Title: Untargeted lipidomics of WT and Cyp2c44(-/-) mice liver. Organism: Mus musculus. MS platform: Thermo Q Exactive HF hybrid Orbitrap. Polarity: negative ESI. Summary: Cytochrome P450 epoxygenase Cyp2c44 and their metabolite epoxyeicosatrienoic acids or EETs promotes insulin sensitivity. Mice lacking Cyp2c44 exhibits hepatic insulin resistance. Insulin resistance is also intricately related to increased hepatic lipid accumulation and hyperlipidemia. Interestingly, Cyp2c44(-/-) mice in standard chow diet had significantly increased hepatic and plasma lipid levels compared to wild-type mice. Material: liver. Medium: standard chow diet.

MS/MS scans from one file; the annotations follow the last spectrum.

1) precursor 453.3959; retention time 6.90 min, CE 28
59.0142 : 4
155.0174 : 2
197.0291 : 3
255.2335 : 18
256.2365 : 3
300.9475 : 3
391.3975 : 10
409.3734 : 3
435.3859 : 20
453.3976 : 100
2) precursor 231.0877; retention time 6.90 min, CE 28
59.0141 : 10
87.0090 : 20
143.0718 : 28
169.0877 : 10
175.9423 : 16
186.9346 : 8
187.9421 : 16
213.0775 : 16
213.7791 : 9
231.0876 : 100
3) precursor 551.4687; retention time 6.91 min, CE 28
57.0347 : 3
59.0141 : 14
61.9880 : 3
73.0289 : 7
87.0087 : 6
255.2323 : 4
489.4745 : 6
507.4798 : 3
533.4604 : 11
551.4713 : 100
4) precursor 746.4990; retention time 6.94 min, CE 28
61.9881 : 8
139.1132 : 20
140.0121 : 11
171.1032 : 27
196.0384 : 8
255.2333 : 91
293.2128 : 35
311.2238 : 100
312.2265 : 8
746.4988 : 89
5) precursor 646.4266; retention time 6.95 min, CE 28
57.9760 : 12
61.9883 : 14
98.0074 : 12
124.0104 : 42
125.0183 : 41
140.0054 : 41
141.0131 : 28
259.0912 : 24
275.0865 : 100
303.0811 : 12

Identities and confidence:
1 (453.3959): The ion is C28H53O4-. Confidence 1.00.
Peak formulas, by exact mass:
453.3976: precursor
435.3859: C28H51O3-
255.2335: C16H31O2-
59.0142: C2H3O2-
2 (231.0877): The ion is C10H15O6-. Confidence 0.99.
Peak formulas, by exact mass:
231.0876: precursor
213.0775: C10H13O5-
169.0877: C9H13O3-
143.0718: C7H11O3-
87.0090: C3H3O3-
59.0141: C2H3O2-
3 (551.4687): The ion is C34H63O5-.
Peak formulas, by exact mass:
551.4713: precursor
533.4604: C34H61O4-
507.4798: C33H63O3-
255.2323: C16H31O2-
87.0087: C3H3O3-
73.0289: C3H5O2-
59.0141: C2H3O2-
57.0347: C3H5O-
4 (746.4990): Level 3: related to PE 34:2;O, with +O (+15.9949 Da). So [M-H]- of C39H74NO10P. The formula is firmer than the structure.
Peak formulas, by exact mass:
746.4988: precursor
311.2238: C18H31O4-
293.2128: C18H29O3-
255.2333: C16H31O2-
196.0384: C5H11NO5P-
171.1032: C9H15O3-
140.0121: C2H7NO4P-
5 (646.4266): Unassigned.
